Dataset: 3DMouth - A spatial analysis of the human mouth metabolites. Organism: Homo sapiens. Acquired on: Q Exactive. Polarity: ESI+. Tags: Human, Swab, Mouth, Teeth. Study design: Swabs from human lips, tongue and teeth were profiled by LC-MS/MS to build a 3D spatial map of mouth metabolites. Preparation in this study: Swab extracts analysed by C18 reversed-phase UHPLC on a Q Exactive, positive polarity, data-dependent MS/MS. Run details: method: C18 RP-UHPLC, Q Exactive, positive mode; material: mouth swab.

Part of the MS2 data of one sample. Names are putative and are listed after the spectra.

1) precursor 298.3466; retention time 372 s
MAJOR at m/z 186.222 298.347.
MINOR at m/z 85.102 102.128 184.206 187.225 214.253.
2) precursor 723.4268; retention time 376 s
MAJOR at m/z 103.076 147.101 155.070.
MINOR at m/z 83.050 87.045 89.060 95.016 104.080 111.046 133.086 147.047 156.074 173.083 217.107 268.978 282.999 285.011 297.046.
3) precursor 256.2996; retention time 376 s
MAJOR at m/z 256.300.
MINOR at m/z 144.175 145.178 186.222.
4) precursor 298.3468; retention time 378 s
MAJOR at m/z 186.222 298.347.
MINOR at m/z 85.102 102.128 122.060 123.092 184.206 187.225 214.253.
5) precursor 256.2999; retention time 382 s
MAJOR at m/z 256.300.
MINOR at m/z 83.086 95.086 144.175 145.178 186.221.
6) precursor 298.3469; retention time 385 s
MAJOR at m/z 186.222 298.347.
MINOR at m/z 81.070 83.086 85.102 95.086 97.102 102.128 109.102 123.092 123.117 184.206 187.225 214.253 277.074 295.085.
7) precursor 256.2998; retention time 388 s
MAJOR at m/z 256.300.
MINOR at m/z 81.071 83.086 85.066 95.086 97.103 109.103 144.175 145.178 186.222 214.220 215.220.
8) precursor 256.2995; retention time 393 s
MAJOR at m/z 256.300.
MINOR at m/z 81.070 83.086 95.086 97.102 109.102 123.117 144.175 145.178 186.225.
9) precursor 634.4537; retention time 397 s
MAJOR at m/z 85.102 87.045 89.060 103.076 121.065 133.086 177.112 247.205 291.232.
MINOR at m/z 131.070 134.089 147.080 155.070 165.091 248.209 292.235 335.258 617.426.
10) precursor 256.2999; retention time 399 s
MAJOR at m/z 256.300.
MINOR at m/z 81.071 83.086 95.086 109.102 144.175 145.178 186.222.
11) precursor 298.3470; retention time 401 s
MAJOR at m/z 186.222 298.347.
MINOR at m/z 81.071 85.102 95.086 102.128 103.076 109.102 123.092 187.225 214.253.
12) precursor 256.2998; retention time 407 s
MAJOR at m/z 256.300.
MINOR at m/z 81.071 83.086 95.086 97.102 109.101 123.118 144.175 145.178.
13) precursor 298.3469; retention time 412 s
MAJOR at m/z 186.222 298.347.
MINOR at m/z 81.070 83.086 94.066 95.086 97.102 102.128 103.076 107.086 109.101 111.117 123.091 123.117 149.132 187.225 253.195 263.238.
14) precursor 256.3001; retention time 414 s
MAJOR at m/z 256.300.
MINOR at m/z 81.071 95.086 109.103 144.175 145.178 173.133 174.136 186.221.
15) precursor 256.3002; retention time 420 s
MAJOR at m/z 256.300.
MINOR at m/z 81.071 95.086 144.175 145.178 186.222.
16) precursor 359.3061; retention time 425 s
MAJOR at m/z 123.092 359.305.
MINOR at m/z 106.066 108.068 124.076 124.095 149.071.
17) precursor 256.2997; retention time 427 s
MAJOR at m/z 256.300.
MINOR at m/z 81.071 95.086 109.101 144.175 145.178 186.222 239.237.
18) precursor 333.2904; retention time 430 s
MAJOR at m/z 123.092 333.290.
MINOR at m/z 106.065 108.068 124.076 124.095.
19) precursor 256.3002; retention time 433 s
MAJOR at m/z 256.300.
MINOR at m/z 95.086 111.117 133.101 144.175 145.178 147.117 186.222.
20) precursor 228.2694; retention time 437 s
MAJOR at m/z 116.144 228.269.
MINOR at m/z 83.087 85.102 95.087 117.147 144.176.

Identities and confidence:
1 (298.3466): Composition C20H44N+; not identified further. Class: Organonitrogen compounds.
2 (723.4268): Unknown.
3 (256.2996): Composition C17H38N+; not identified further.
4 (298.3468): Composition C20H44N+; not identified further.
5 (256.2999): Composition C17H38N+; not identified further.
6 (298.3469): Composition C20H44N+; not identified further.
7 (256.2998): Fragments: 144.175 C9H22N+, 83.086 C6H11+. Composition C17H38N+; not identified further.
8 (256.2995): Composition C17H38N+; not identified further. Class: Organonitrogen compounds.
9 (634.4537): Fragment formulas: 291.232 C19H31O2+, 247.205 C17H27O+, 133.086 C6H13O3+, 89.060 C4H9O2+. Tentative: Nonoxynol-9 (C33H60O10, [M+NH4]+), C(CCCCCC)CCc1ccc(OCCOCCOCCOCCOCCOCCOCCOCCOCCO)cc1, or a close isomer.
10 (256.2999): Composition C17H38N+; not identified further.
11 (298.3470): Composition C20H44N+; not identified further.
12 (256.2998): Assigned ions: 144.175 C9H22N+, 97.102 C7H13+, 83.086 C6H11+. Composition C17H38N+; not identified further.
13 (298.3469): Fragments: 186.222 C12H28N+, 97.102 C7H13+, 83.086 C6H11+. Composition C20H44N+; not identified further.
14 (256.3001): Composition C17H38N+; not identified further.
15 (256.3002): Composition C17H38N+; not identified further. Class: Organonitrogen compounds.
16 (359.3061): Likely formula C23H38N2O ([M+H]+, ion C23H39N2O+).
17 (256.2997): Composition C17H38N+; not identified further.
18 (333.2904): Likely formula C21H36N2O ([M+H]+, ion C21H37N2O+). Class: Benzene and substituted derivatives.
Structure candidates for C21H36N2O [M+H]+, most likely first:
- N-(3-amino-4-methylphenyl)tetradecanamide, CCCCCCCCCCCCCC(=O)Nc1ccc(C)c(N)c1 (0.15)
- CCCCCCCCCCCCCC(=O)Nc1cc(N)ccc1C (in silico) (0.03)
- other (0.82)
19 (256.3002): Composition C17H38N+; not identified further.
20 (228.2694): Composition C15H34N+; not identified further.
